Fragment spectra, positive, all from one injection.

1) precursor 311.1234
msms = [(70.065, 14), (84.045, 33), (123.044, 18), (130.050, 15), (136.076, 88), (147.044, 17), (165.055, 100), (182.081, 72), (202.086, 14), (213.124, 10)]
Neutral formula C14H18N2O6 ([M+H]+); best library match Glutamyltyrosine, SMILES NC(CCC(O)=NC(Cc1ccc(O)cc1)C(=O)O)C(=O)O. Compound class: Organic acids and derivatives > Carboxylic acids and derivatives. Eluted at 31 s.
Annotated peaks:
202.086: C12H12NO2+
182.081: C9H12NO3+
165.055: C9H9O3+ (piece *C(Cc1ccc(O)cc1)C(=O)O)
147.044: C9H7O2+
136.076: C8H10NO+ tyrosine immonium
130.050: C5H8NO3+
123.044: C7H7O2+
84.045: C4H6NO+

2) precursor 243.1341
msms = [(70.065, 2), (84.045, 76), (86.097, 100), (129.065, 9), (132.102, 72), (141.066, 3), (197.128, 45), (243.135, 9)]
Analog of Pyroglutamylvaline (CC(C)C(NC(=O)C1CCC(=O)N1)C(=O)O); mass difference +14.0157, +CH2. (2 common, 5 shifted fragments) Formula C11H18N2O4, [M+H]+. Reads as one more CH2 (methylated form or homolog). Treat the relationship as a lead only. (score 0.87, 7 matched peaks). Eluted at 39 s.
Annotated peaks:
243.135: precursor
197.128: C10H17N2O2+
132.102: C6H14NO2+
129.065: C5H9N2O2+
86.097: C5H12N+
84.045: C4H6NO+
70.065: C4H8N+

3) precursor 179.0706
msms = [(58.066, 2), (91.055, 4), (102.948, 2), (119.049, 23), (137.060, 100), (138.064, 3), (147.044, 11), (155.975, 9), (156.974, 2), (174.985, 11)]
Ion formula C10H11O3+; adduct and structure open. Eluted at 37 s.
Structure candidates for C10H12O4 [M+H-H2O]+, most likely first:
4Hydroxy3MEthoxyPhenylPropionic acid, COc1cc(CCC(=O)O)ccc1O: 28%
COc1ccc(CCC(=O)O)cc1O: 8%
other: 64%
Annotated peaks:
147.044: C9H7O2+
137.060: C8H9O2+
119.049: C8H7O+

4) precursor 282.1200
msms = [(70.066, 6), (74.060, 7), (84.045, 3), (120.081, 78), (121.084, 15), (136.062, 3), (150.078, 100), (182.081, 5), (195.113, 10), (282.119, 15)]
Ion formula C11H16N5O4+; adduct and structure open. Class: Purine nucleosides. Eluted at 29 s.
Annotated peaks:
282.119: precursor
195.113: C10H15N2O2+
182.081: C9H12NO3+
150.078: C6H8N5+
120.081: C8H10N+
74.060: C3H8NO+
70.066: C4H8N+

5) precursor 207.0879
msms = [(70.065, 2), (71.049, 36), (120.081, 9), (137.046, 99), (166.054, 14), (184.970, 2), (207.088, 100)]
Likely formula C9H10N4O2 ([M+H]+, ion C9H11N4O2+). Class: Imidazopyrimidines. Eluted at 32 s.
Structure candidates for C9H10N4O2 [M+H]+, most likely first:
CC(=O)CCn1cnc2c(=O)[nH]cnc21 (in silico): 10%
CC(=O)CCn1cnc2nc[nH]c(=O)c21 (in silico): 7%
9-[(Z)-4-hydroxybut-2-enyl]-1H-purin-6-one, O=c1[nH]cnc2c1ncn2CC=CCO: 3%
other: 80%
Annotated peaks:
207.088: precursor
137.046: C5H5N4O+
120.081: C8H10N+
71.049: C4H7O+

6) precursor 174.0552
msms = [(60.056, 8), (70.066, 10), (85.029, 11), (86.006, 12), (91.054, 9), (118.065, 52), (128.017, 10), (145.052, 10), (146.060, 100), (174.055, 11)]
Ion formula C10H8NO2+; adduct and structure open. Eluted at 35 s.
Annotated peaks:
174.055: precursor
146.060: C9H8NO+
145.052: C9H7NO+•
118.065: C8H8N+
91.054: C7H7+
85.029: C4H5O2+

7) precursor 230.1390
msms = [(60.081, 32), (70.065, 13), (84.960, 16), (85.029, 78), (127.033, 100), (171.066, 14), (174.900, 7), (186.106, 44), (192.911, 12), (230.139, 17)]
CAR 4:1, C11H19NO4, [M+H]+; acylcarnitine by its class-specific fragments. Double-bond position and branching are not determined. Eluted at 33 s.
Annotated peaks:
230.139: precursor
171.066: C8H11O4+
85.029: C4H5O2+
70.065: C4H8N+
60.081: C3H10N+

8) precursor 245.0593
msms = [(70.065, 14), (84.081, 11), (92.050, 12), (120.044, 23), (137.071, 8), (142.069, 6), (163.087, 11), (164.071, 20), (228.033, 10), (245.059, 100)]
Likely formula C9H12N2O4S ([M+H]+, ion C9H13N2O4S+). Eluted at 33 s.
Structure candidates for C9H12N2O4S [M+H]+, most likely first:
O=C(Cc1cccnc1)NCCS(=O)(=O)O (in silico): 7%
2-[(4-aminobenzoyl)amino]ethanesulfonic acid, Nc1ccc(C(=O)NCCS(=O)(=O)O)cc1: 4%
Cc1ncccc1C(=O)NCCS(=O)(=O)O (in silico): 3%
other: 86%
Annotated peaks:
245.059: precursor
228.033: C9H10NO4S+
164.071: C9H10NO2+
163.087: C9H11N2O+
142.069: C7H12NS+
137.071: C7H9N2O+
120.044: C7H6NO+
92.050: C6H6N+
84.081: C5H10N+
70.065: C4H8N+

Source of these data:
Organism: Mus musculus
MS platform: Q Exactive
Preparation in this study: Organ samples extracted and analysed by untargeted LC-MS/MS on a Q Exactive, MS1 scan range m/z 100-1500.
Sex: female
Data set: ABX 3D Mouse Plates 22-28
